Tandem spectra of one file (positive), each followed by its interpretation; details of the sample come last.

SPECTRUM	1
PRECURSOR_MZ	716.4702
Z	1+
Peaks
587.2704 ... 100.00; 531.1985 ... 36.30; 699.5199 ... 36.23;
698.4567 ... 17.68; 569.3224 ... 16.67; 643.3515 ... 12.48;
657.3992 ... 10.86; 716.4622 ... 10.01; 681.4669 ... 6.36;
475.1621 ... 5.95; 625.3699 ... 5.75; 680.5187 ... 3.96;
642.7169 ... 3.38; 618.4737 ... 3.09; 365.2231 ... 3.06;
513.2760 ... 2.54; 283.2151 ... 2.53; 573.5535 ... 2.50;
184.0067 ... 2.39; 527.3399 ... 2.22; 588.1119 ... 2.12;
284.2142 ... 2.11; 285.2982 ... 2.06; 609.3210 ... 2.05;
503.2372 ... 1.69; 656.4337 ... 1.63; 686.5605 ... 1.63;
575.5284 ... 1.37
Unassigned. Retention 20.6 min.

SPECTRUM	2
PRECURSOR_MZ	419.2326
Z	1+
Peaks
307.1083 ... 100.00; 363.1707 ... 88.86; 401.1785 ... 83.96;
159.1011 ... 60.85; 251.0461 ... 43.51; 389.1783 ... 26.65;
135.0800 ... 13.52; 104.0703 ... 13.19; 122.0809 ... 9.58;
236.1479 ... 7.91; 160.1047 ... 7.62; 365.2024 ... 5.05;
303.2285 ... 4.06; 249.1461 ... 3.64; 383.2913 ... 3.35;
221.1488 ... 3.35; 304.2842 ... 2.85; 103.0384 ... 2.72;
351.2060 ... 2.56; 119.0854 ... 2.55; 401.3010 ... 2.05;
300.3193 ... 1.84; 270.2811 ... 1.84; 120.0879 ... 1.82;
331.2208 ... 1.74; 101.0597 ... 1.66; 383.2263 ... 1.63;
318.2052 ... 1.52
Ion C24H36O4P+, likely [M+H]+ of C24H35O4P; structure open. Confidence 0.94. Retention 16.0 min.
Peak formulas, by exact mass: 135.0800 C9H11O+; 251.0461 C12H12O4P+ (loss of C12H24); 307.1083 C16H20O4P+ (loss of C8H16); 363.1707 C20H28O4P+ (loss of C4H8)
Structure candidates for C24H35O4P [M+H]+, most likely first: CC(C)(C)c1ccc(OP(=O)(O)Oc2ccccc2C(C)(C)C)c(C(C)(C)C)c1 (7%); CCCCOP(=O)(Oc1ccc(C(C)(C)C)cc1)Oc1ccc(C(C)(C)C)cc1 (in silico) (6%); something else (87%)

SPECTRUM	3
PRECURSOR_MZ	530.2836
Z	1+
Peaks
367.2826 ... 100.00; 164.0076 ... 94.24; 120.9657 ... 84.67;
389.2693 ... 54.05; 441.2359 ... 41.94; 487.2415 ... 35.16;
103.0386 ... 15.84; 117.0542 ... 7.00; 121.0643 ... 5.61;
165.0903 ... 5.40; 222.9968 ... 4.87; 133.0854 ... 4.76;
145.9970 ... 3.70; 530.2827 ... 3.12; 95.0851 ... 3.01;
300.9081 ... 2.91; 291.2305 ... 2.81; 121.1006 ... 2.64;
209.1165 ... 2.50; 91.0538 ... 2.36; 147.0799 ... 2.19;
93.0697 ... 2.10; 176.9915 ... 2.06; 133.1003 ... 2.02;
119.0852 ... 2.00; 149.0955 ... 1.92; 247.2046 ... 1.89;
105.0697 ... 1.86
Ion C24H46NNaO8P+, likely [M+Na]+ of C24H46NO8P; structure open. Confidence 0.96. Retention 18.8 min.
Peak formulas, by exact mass: 103.0386 C4H7O3+; 117.0542 C5H9O3+; 121.0643 C8H9O+; 133.0854 C6H13O3+; 164.0076 C2H8NNaO4P+; 165.0903 C10H13O2+; 222.9968 C4H9NaO7P+; 367.2826 C22H39O4+ (loss of C2H7NNaO4P); 441.2359 C21H39NaO6P+ (loss of C3H7NO2); 487.2415 C22H41NaO8P+ (loss of C2H5N); 530.2827 precursor
Structure candidates for C24H46NO8P [M+Na]+, most likely first: CCCCCCCCC=CCCCCCCCC(=O)OCC(COP(=O)(O)OCCN)OC=O (in silico) (7%); CCCCCCCCC=CCCCCCCCC(=O)OC(COC=O)COP(=O)(O)OCCN (in silico) (5%); something else (88%)

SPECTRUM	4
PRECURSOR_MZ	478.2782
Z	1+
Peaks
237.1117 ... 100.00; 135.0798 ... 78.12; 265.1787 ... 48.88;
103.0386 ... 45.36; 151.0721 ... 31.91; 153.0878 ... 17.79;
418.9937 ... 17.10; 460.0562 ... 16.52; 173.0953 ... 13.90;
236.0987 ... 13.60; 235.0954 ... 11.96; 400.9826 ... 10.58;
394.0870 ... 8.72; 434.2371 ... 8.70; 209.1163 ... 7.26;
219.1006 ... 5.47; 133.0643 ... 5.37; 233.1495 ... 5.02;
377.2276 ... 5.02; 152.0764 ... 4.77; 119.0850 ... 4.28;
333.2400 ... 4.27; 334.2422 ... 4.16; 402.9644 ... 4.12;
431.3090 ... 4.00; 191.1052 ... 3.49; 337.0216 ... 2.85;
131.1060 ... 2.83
Ion C26H40NO7+, likely [M+NH4]+ of C26H36O7; structure open. Confidence 0.99. Retention 11.6 min.
Peak formulas, by exact mass: 103.0386 C4H7O3+; 119.0850 C9H11+; 133.0643 C9H9O+; 135.0798 C9H11O+; 173.0953 C12H13O+; 209.1163 C12H17O3+; 219.1006 C13H15O3+; 235.0954 C13H15O4+; 237.1117 C13H17O4+; 265.1787 C16H25O3+; 333.2400 C21H33O3+ (loss of C5H7NO4)
Structure candidates for C26H36O7 [M+NH4]+, most likely first: CCCCOCC(O)COc1ccc(C(C)(C)c2ccc(OCC(O)COC=O)cc2)cc1 (in silico) (16%); CC(C)COCC(O)COc1ccc(C(C)(C)c2ccc(OCC(O)COC=O)cc2)cc1 (in silico) (5%); something else (79%)

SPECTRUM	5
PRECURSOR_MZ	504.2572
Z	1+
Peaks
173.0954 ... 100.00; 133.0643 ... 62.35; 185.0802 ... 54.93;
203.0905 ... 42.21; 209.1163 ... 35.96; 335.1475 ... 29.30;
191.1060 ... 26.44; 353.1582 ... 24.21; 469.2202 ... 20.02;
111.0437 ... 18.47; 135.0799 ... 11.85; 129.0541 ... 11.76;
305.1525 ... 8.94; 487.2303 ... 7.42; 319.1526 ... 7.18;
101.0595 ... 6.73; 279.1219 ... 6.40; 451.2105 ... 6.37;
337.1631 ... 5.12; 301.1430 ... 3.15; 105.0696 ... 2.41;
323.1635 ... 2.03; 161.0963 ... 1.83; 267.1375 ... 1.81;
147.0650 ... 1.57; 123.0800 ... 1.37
Ion C27H38NO8+, likely [M+NH4]+ of C27H34O8; structure open. Confidence 0.98. Retention 9.4 min.
Peak formulas, by exact mass: 101.0595 C5H9O2+; 111.0437 C6H7O2+; 129.0541 C6H9O3+; 133.0643 C9H9O+; 135.0799 C9H11O+; 173.0954 C12H13O+; 185.0802 C9H13O4+; 191.1060 C12H15O2+; 203.0905 C9H15O5+; 209.1163 C12H17O3+; 279.1219 C15H19O5+; 319.1526 C18H23O5+ (loss of C9H15NO3); 335.1475 C18H23O6+ (loss of C9H15NO2); 337.1631 C18H25O6+ (loss of C9H13NO2); 353.1582 C18H25O7+ (loss of C9H13NO); 451.2105 C27H31O6+ (loss of 2 H2O + NH3); 469.2202 C27H33O7+ (loss of H2O + NH3); 487.2303 C27H35O8+ (loss of NH3)
Structure candidates for C27H34O8 [M+NH4]+, most likely first: CC(C)(c1ccc(OCC(O)COC(=O)CCCCC(=O)O)cc1)c1ccc(OCC2CO2)cc1 (in silico) (18%); something else (82%)

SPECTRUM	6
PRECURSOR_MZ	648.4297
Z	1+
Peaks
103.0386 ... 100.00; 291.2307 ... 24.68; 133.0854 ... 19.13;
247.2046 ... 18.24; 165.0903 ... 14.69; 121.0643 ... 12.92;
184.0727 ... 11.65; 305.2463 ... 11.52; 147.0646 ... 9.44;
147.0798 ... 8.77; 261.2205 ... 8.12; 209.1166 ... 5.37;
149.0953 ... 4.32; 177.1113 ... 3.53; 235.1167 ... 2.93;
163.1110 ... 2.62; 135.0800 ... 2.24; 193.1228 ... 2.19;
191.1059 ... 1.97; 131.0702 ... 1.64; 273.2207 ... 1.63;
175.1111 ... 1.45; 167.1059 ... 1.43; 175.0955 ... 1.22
Ion C33H62NO11+, likely [M+NH4]+ of C33H58O11; structure open. Confidence 0.98. Retention 16.7 min.
Peak formulas, by exact mass: 103.0386 C4H7O3+; 121.0643 C8H9O+; 133.0854 C6H13O3+; 147.0646 C6H11O4+; 147.0798 C10H11O+; 149.0953 C10H13O+; 165.0903 C10H13O2+; 184.0727 C9H12O4+•; 209.1166 C12H17O3+; 247.2046 C17H27O+; 261.2205 C18H29O+; 291.2307 C19H31O2+; 305.2463 C20H33O2+
Structure candidates for C33H58O11 [M+NH4]+, most likely first: CCCCCCCCCc1ccc(OCCOCCOCCOCCOCCOCCOCCOCCOCC(=O)O)cc1 (in silico) (19%); CCC(C)CCC(CC)c1ccc(OCCOCCOCCOCCOCCOCCOCCOCCOCC(=O)O)cc1 (5%); something else (76%)

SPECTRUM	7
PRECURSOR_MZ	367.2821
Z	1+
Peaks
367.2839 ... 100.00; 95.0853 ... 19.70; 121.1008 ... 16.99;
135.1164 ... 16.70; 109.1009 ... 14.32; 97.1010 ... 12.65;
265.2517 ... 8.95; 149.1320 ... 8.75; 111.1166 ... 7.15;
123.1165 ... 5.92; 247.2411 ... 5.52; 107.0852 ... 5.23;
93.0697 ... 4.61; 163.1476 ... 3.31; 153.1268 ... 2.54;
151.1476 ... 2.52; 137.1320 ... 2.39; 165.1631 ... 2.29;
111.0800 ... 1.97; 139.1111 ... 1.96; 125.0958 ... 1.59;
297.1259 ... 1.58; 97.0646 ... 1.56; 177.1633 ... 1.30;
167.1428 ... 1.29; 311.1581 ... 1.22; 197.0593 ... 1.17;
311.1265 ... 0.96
Ion formula C22H39O4+; adduct and structure open. Confidence 0.99. Co-elutes with scan 3, which gives this ion as a fragment: possibly formed in the source. Retention 18.8 min.
Peak formulas, by exact mass: 93.0697 C7H9+; 95.0853 C7H11+; 97.0646 C6H9O+; 97.1010 C7H13+; 107.0852 C8H11+; 109.1009 C8H13+; 111.0800 C7H11O+; 111.1166 C8H15+; 121.1008 C9H13+; 123.1165 C9H15+; 125.0958 C8H13O+; 135.1164 C10H15+; 137.1320 C10H17+; 139.1111 C9H15O+; 149.1320 C11H17+; 151.1476 C11H19+; 153.1268 C10H17O+; 163.1476 C12H19+; 165.1631 C12H21+; 167.1428 C11H19O+; 177.1633 C13H21+ (loss of C9H18O4); 247.2411 C18H31+ (loss of C4H8O4); 265.2517 C18H33O+ (loss of C4H6O3); 367.2839 precursor

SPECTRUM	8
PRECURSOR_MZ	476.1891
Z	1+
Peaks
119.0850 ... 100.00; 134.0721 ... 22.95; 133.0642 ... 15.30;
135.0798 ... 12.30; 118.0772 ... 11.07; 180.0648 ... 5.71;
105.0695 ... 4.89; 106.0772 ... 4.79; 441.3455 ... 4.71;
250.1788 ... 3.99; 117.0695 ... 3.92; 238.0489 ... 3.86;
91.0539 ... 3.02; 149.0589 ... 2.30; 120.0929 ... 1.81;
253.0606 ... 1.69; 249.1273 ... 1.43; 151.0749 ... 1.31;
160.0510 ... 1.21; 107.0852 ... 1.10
Tentative composition C24H30NO9+. Another ion of the same compound would help confirm this. Confidence 0.58. Retention 9.7 min.
Peak formulas, by exact mass: 105.0695 C8H9+; 118.0772 C9H10+•; 119.0850 C9H11+; 133.0642 C9H9O+; 134.0721 C9H10O+•; 135.0798 C9H11O+; 180.0648 C9H10NO3+

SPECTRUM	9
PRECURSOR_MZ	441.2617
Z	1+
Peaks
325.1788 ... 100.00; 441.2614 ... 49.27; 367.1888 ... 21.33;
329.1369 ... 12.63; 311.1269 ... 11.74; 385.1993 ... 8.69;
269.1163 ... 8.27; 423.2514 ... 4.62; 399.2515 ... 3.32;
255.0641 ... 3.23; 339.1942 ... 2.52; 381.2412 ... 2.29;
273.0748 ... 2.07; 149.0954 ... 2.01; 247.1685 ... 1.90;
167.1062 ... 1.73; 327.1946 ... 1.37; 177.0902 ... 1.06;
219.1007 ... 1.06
Ion formula C27H37O5+; adduct and structure open. Confidence 0.98. Retention 20.4 min.
Peak formulas, by exact mass: 269.1163 C17H17O3+ (loss of C10H20O2); 311.1269 C19H19O4+ (loss of C8H18O); 325.1788 C21H25O3+ (loss of C6H12O2); 329.1369 C19H21O5+ (loss of C8H16); 367.1888 C23H27O4+ (loss of C4H10O); 385.1993 C23H29O5+ (loss of C4H8); 423.2514 C27H35O4+ (loss of H2O); 441.2614 precursor

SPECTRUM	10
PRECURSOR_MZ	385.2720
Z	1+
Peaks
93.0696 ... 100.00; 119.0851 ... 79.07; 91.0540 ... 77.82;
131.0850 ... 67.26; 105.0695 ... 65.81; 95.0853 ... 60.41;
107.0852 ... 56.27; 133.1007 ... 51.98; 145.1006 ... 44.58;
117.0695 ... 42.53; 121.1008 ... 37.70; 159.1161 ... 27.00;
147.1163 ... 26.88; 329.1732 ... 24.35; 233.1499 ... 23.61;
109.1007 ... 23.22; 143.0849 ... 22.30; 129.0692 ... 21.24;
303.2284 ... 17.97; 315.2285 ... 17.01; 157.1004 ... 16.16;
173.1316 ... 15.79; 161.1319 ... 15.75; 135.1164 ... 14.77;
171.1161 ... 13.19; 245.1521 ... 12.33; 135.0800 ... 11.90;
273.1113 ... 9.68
Ion formula C25H37O3+; adduct and structure open. Confidence 1.00. Retention 15.4 min.
Peak formulas, by exact mass: 91.0540 C7H7+; 93.0696 C7H9+; 95.0853 C7H11+; 105.0695 C8H9+; 107.0852 C8H11+; 109.1007 C8H13+; 117.0695 C9H9+; 119.0851 C9H11+; 121.1008 C9H13+; 129.0692 C10H9+; 131.0850 C10H11+; 133.1007 C10H13+; 135.0800 C9H11O+; 135.1164 C10H15+; 143.0849 C11H11+; 145.1006 C11H13+; 147.1163 C11H15+; 157.1004 C12H13+; 159.1161 C12H15+; 161.1319 C12H17+; 171.1161 C13H15+; 173.1316 C13H17+; 245.1521 C16H21O2+ (loss of C9H16O)

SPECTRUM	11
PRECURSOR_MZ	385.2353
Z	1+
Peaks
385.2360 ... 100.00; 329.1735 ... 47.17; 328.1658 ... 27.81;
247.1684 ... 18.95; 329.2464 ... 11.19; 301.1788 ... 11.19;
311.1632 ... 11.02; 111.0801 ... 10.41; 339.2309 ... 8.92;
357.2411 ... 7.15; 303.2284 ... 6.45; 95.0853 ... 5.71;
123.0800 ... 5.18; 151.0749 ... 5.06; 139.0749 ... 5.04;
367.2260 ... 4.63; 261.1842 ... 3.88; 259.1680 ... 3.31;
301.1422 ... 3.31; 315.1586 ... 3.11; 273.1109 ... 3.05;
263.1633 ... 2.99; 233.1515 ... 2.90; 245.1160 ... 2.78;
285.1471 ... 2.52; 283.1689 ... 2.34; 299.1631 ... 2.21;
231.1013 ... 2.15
Ion formula C24H33O4+; adduct and structure open. Confidence 0.98. Retention 20.1 min.
Peak formulas, by exact mass: 95.0853 C7H11+; 111.0801 C7H11O+; 123.0800 C8H11O+; 139.0749 C8H11O2+; 151.0749 C9H11O2+; 231.1013 C14H15O3+ (loss of C10H18O); 245.1160 C15H17O3+ (loss of C9H16O); 247.1684 C16H23O2+ (loss of C8H10O2); 259.1680 C17H23O2+ (loss of C7H10O2); 261.1842 C17H25O2+ (loss of C7H8O2); 263.1633 C16H23O3+ (loss of C8H10O); 273.1109 C16H17O4+ (loss of C8H16); 283.1689 C19H23O2+ (loss of C5H10O2); 285.1471 C18H21O3+ (loss of C6H12O); 299.1631 C19H23O3+ (loss of C5H10O); 301.1422 C18H21O4+ (loss of C6H12); 301.1788 C19H25O3+ (loss of C5H8O); 311.1632 C20H23O3+ (loss of C4H10O); 315.1586 C19H23O4+ (loss of C5H10); 328.1658 C20H24O4+•; 329.1735 C20H25O4+ (loss of C4H8); 329.2464 C22H33O2+ (loss of C2O2); 339.2309 C23H31O2+ (loss of CH2O2); 357.2411 C23H33O3+ (loss of CO); 367.2260 C24H31O3+ (loss of H2O); 385.2360 precursor

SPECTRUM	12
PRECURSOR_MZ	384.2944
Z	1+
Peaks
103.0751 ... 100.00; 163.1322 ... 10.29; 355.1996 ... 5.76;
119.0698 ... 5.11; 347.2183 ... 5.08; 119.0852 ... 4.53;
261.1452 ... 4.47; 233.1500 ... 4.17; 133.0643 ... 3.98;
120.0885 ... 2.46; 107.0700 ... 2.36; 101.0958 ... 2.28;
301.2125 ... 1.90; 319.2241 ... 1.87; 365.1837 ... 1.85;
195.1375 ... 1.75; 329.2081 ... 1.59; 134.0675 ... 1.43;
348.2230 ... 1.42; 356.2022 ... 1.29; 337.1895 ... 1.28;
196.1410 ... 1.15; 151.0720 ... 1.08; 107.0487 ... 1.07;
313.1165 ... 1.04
Ion C18H42NO7+, likely [M+NH4]+ of C18H38O7; structure open. Class: Organooxygen compounds. Confidence 0.98. Retention 11.6 min.
Peak formulas, by exact mass: 103.0751 C5H11O2+; 119.0698 C5H11O3+; 119.0852 C9H11+; 163.1322 C8H19O3+
Structure candidates for C18H38O7 [M+NH4]+, most likely first: CCCCOCCOCCOCOCOCCOCCOCCCC (in silico) (19%); something else (81%)

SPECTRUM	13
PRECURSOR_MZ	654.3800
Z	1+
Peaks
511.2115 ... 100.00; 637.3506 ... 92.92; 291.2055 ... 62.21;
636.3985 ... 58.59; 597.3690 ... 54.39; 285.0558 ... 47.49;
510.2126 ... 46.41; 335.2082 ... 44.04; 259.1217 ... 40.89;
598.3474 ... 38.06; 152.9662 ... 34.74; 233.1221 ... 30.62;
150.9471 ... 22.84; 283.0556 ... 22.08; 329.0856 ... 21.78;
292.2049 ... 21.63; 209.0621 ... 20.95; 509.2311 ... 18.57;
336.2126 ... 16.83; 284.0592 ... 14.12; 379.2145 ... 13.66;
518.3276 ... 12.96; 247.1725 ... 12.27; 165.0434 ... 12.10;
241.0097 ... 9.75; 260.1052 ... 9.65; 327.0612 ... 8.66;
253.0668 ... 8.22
No annotation. Retention 17.1 min.

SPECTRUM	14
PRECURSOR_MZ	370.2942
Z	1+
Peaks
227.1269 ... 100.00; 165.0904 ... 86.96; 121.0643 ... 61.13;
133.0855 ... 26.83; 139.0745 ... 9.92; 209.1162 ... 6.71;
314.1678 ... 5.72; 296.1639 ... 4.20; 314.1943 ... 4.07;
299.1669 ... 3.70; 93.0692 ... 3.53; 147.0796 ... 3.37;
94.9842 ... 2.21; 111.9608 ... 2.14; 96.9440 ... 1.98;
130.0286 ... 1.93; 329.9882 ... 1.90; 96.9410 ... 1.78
Ion C21H40NO4+, likely [M+NH4]+ of C21H36O4; structure open. Confidence 0.96. Retention 16.7 min.
Peak formulas, by exact mass: 121.0643 C8H9O+; 139.0745 C8H11O2+; 165.0904 C10H13O2+; 227.1269 C12H19O4+ (loss of C9H21N)
Structure candidates for C21H36O4 [M+NH4]+, most likely first: CCCCCCC(C)(C)c1ccc(OCCOCCOCCO)cc1 (29%); something else (71%)

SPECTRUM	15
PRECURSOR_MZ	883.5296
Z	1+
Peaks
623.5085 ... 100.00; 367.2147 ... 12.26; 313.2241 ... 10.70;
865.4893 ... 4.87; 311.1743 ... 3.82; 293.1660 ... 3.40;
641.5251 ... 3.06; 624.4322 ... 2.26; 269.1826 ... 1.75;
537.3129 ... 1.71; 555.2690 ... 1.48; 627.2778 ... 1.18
[M+H]+ of PI 38:6, C47H79O13P. Another ion of the same compound would help confirm this. Confidence 0.90. Retention 24.2 min.
Peak formulas, by exact mass: 623.5085 C34H71O9+

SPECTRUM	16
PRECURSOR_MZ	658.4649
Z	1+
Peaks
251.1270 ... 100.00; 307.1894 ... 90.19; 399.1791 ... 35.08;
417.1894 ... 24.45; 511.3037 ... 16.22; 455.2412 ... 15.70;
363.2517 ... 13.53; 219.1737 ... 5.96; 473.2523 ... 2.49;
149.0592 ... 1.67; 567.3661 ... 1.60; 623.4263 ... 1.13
Ion C39H64NO7+, likely [M+NH4]+ of C39H60O7; structure open. Confidence 0.91. Retention 21.7 min.
Peak formulas, by exact mass: 219.1737 C15H23O+; 251.1270 C14H19O4+; 307.1894 C18H27O4+; 363.2517 C22H35O4+; 417.1894 C23H29O7+
Structure candidates for C39H60O7 [M+NH4]+, most likely first: CC(CO)(COC(=O)CCc1cc(C(C)(C)C)c(O)c(C(C)(C)C)c1)COC(=O)CCc1cc(C(C)(C)C)c(O)c(C(C)(C)C)c1 (in silico) (16%); something else (84%)

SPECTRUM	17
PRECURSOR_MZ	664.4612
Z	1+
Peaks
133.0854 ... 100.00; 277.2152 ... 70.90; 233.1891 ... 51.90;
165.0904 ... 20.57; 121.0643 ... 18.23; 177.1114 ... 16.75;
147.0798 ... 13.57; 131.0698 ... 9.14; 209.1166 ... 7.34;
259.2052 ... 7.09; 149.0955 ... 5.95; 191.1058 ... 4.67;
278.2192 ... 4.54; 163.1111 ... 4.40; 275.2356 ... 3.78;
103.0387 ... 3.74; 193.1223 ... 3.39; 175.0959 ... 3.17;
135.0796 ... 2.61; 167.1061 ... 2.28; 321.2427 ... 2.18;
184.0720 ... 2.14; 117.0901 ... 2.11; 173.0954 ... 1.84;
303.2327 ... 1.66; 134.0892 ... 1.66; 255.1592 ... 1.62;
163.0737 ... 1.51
Ion C34H66NO11+, likely [M+NH4]+ of C34H62O11; structure open. Confidence 0.97. Retention 13.7 min.
Peak formulas, by exact mass: 121.0643 C8H9O+; 131.0698 C6H11O3+; 133.0854 C6H13O3+; 147.0798 C10H11O+; 149.0955 C10H13O+; 163.1111 C11H15O+; 165.0904 C10H13O2+; 177.1114 C8H17O4+; 191.1058 C12H15O2+; 209.1166 C12H17O3+; 233.1891 C16H25O+; 259.2052 C18H27O+; 277.2152 C18H29O2+
Structure candidates for C34H62O11 [M+NH4]+, most likely first: Oxtoxynol-10, CC(C)(C)CC(C)(C)c1ccc(OCCOCCOCCOCCOCCOCCOCCOCCOCCOCCO)cc1 (47%); CCCCCCCCc1ccc(OCCOCCOCCOCCOCCOCCOCCOCCOCCOCCO)cc1 (9%); CCCCCC(C)(C)c1ccc(OCCOCCOCCOCCOCCOCCOCCOCCOCCOCCO)cc1 (3%); something else (41%)

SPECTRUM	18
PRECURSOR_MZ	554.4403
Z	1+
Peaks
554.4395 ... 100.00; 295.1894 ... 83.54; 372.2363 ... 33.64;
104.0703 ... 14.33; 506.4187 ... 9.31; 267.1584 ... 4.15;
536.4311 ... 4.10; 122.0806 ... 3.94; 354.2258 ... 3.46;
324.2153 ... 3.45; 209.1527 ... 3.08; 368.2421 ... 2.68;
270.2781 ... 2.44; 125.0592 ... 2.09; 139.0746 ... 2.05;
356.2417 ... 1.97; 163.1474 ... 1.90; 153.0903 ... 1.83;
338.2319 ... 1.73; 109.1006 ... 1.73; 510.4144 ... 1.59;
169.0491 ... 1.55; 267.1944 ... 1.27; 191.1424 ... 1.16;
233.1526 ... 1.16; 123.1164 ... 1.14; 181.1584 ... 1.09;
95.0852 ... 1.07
Ion formula C32H60NO6+; adduct and structure open. Confidence 0.92. Retention 20.7 min.
Peak formulas, by exact mass: 104.0703 C4H10NO2+; 122.0806 C4H12NO3+; 267.1584 C15H23O4+; 295.1894 C17H27O4+; 324.2153 C18H30NO4+; 354.2258 C19H32NO5+; 372.2363 C19H34NO6+ (loss of C13H26); 506.4187 C31H56NO4+ (loss of CH4O2); 536.4311 C32H58NO5+ (loss of H2O); 554.4395 precursor

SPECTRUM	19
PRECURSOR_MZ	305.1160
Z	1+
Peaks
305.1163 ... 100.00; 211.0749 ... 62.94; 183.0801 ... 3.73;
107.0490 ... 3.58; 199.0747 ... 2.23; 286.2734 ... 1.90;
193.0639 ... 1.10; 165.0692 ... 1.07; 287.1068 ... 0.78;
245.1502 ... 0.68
Ion formula C20H17O3+; adduct and structure open. Confidence 1.00. Retention 9.2 min.
Peak formulas, by exact mass: 107.0490 C7H7O+ (loss of C13H10O2); 183.0801 C13H11O+ (loss of C7H6O2); 211.0749 C14H11O2+ (loss of C6H6O); 305.1163 precursor

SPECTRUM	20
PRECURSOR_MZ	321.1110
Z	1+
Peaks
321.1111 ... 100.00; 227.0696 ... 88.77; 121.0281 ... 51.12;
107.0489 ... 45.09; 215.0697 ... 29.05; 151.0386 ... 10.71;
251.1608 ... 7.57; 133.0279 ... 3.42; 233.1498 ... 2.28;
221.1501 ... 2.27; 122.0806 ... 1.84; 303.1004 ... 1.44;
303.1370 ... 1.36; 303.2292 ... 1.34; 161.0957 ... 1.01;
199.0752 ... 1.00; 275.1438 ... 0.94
Ion C20H17O4+, likely [M+H]+ of C20H16O4; structure open. Confidence 0.89. Retention 9.3 min.
Peak formulas, by exact mass: 107.0489 C7H7O+; 121.0281 C7H5O2+; 151.0386 C8H7O3+ (loss of C12H10O); 215.0697 C13H11O3+ (loss of C7H6O); 227.0696 C14H11O3+ (loss of C6H6O); 321.1111 precursor

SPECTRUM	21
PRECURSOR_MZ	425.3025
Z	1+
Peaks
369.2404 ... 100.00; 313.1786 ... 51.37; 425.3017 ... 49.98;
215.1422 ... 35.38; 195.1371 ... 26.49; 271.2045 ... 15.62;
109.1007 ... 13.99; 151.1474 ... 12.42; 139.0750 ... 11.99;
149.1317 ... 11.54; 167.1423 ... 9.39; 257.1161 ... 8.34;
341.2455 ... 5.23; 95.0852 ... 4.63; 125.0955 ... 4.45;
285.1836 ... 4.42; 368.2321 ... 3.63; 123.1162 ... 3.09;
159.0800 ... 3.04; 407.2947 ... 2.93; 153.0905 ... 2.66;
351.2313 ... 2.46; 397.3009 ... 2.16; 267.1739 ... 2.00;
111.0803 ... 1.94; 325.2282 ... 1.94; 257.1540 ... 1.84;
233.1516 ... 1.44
Ion formula C28H41O3+; adduct and structure open. Confidence 0.93. Retention 24.0 min.
Peak formulas, by exact mass: 95.0852 C7H11+; 109.1007 C8H13+; 125.0955 C8H13O+; 139.0750 C8H11O2+; 149.1317 C11H17+; 151.1474 C11H19+; 167.1423 C11H19O+; 195.1371 C12H19O2+; 215.1422 C15H19O+; 257.1161 C16H17O3+ (loss of C12H24); 271.2045 C19H27O+ (loss of C9H14O2); 285.1836 C19H25O2+ (loss of C9H16O); 313.1786 C20H25O3+ (loss of C8H16); 341.2455 C23H33O2+ (loss of C5H8O); 369.2404 C24H33O3+ (loss of C4H8); 425.3017 precursor

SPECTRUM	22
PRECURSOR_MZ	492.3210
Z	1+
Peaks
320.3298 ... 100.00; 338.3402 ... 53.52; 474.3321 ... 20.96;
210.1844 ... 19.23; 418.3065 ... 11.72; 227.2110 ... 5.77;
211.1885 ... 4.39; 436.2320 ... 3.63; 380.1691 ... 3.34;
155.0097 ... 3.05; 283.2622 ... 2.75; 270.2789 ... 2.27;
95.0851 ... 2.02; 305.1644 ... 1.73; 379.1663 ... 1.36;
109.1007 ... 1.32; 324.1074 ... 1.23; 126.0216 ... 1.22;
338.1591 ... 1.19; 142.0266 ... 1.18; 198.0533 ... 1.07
Ion formula C28H47NO4P+; adduct and structure open. Another ion of the same compound would help confirm this. Confidence 0.91. Retention 23.7 min.
Peak formulas, by exact mass: 210.1844 C13H24NO+; 320.3298 C22H42N+ (loss of C6H5O4P); 338.3402 C22H44NO+ (loss of C6H3O3P)

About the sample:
Source: Homo sapiens
Acquired on: LTQ Orbitrap Velos
Preparation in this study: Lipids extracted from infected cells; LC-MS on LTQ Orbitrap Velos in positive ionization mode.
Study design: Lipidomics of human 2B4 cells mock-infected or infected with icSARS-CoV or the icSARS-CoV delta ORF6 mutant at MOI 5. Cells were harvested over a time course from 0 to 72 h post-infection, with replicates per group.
This injection: dose: MOI 5; method: lipidomics, positive ionization, LTQ Orbitrap Velos; treatment: mock infection; material: cells; strain: 2B4; time: 12 h post-infection
Title: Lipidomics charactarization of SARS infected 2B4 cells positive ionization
